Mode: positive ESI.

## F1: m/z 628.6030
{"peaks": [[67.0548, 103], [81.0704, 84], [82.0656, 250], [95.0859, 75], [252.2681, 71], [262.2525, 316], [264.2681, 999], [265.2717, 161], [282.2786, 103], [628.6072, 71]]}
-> ceramide; Cer 42:3;O2; C42H79NO3; [M+H-H2O]+. Sum composition; the individual chains are not resolved. It comes off at 5.1 min.
Assigned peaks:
  67.0548 C5H7+
  81.0704 C6H9+
  82.0656 C5H8N+
  95.0859 C7H11+
  252.2681 C17H34N+
  262.2525 C18H32N+
  264.2681 C18H34N+
  282.2786 C18H36NO+
  628.6072 precursor

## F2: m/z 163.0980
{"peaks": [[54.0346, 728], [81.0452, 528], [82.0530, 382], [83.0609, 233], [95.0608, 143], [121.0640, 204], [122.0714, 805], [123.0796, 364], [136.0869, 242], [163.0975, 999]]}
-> The ion is C8H11N4+. Estimated probability 1.00. It comes off at 5.1 min.
Assigned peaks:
  54.0346 C3H4N+
  81.0452 C4H5N2+ (C4H6N2 lost)
  83.0609 C4H7N2+ (C4H4N2 lost)
  95.0608 C5H7N2+ (C3H4N2 lost)
  121.0640 C6H7N3+•
  122.0714 C6H8N3+ (C2H3N lost)
  123.0796 C6H9N3+•
  136.0869 C7H10N3+ (HCN lost)
  163.0975 precursor

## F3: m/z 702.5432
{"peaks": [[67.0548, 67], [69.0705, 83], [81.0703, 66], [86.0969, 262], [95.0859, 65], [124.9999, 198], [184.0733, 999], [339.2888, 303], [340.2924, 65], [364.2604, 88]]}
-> The ion is C39H77NO7P+. Class: Glycerophospholipids. Estimated probability 0.97. It comes off at 5.1 min.
Assigned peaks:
  67.0548 C5H7+
  69.0705 C5H9+
  81.0703 C6H9+
  86.0969 C5H12N+
  95.0859 C7H11+
  124.9999 C2H6O4P+
  184.0733 C5H15NO4P+
  339.2888 C21H39O3+
  364.2604 C18H39NO4P+

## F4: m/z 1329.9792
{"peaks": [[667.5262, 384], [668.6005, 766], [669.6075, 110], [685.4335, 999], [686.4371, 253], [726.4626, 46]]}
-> Unknown. It comes off at 5.1 min.

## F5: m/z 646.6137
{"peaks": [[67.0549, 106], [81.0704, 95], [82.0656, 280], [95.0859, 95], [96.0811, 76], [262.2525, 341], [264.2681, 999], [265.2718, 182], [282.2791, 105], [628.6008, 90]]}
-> Fragments are those of a ceramide. Mass fits Cer 42:3;O2, C42H79NO3, as [M+H]+. Sum composition; the individual chains are not resolved. It comes off at 5.1 min.
Assigned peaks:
  67.0549 C5H7+
  81.0704 C6H9+
  82.0656 C5H8N+
  95.0859 C7H11+
  96.0811 C6H10N+
  262.2525 C18H32N+
  264.2681 C18H34N+
  282.2791 C18H36NO+

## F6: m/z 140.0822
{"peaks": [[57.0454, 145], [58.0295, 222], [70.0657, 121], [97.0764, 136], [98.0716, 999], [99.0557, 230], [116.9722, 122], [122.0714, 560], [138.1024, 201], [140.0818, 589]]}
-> Likely formula C6H9N3O ([M+H]+, ion C6H10N3O+). Estimated probability 0.86. It comes off at 5.1 min.
Assigned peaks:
  57.0454 C2H5N2+ (C4H5NO lost)
  58.0295 C2H4NO+ (C4H6N2 lost)
  70.0657 C4H8N+ (C2H2N2O lost)
  97.0764 C5H9N2+ (HNCO lost)
  98.0716 C4H8N3+ (C2H2O lost)
  99.0557 C4H7N2O+ (C2H3N lost)
  122.0714 C6H8N3+ (H2O lost)
  140.0818 precursor

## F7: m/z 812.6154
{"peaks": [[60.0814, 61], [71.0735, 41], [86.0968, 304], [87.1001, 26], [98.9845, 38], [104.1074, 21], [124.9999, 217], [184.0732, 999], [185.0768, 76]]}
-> PC 38:3, C46H86NO8P, [M+H]+; phosphatidylcholine by its class-specific fragments. It comes off at 5.0 min.
Assigned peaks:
  60.0814 C3H10N+
  86.0968 C5H12N+
  124.9999 C2H6O4P+
  184.0732 C5H15NO4P+

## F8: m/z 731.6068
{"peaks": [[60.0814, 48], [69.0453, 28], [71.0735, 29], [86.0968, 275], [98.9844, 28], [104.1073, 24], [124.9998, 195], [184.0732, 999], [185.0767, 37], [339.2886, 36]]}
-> Level 3: SM 36:1;O2 | C41H83N2O6P | [M+H]+. Sum composition; the individual chains are not resolved. It comes off at 5.1 min.
Assigned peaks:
  60.0814 C3H10N+
  86.0968 C5H12N+
  124.9998 C2H6O4P+
  184.0732 C5H15NO4P+

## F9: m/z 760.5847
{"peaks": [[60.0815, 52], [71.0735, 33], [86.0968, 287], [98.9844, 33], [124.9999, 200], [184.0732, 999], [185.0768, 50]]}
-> Level 3: PC 34:1 | C42H82NO8P | [M+H]+. It comes off at 5.1 min.
Assigned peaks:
  60.0815 C3H10N+
  86.0968 C5H12N+
  124.9999 C2H6O4P+
  184.0732 C5H15NO4P+

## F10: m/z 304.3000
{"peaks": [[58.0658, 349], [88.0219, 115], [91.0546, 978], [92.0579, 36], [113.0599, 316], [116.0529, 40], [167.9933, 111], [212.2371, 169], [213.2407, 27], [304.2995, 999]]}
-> [M]+ of C21H38N: Benzododecinium, CCCCCCCCCCCC[N+](C)(C)Cc1ccccc1, or an isomer much like it. Class: Benzene and substituted derivatives. Estimated probability 0.95. It comes off at 5.1 min.
Assigned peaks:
  58.0658 C3H8N+
  91.0546 C7H7+
  212.2371 C14H30N+ (C7H8 lost)
  304.2995 precursor
Possible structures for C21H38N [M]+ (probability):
  Benzododecinium, CCCCCCCCCCCC[N+](C)(C)Cc1ccccc1, p=0.95
  other, p=0.05

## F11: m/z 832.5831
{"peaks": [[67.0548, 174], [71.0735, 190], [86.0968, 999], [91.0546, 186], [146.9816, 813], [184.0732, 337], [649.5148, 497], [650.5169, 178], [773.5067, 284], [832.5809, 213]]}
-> Ion formula probably C46H84NNaO8P+. Class: Glycerophospholipids. Estimated probability 0.57. It comes off at 5.1 min.
Assigned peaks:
  67.0548 C5H7+
  86.0968 C5H12N+
  91.0546 C7H7+
  146.9816 C2H5NaO4P+
  832.5809 precursor

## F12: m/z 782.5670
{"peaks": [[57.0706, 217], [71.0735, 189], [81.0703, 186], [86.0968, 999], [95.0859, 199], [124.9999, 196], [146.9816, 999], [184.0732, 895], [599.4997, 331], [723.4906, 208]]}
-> The ion is C42H82NNaO8P+. Class: Glycerophospholipids. Estimated probability 0.95. It comes off at 5.2 min.
Assigned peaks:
  57.0706 C4H9+
  81.0703 C6H9+
  86.0968 C5H12N+
  95.0859 C7H11+
  146.9816 C2H5NaO4P+
  599.4997 C37H68NaO4+

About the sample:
Acquired on: Q Exactive Plus
Run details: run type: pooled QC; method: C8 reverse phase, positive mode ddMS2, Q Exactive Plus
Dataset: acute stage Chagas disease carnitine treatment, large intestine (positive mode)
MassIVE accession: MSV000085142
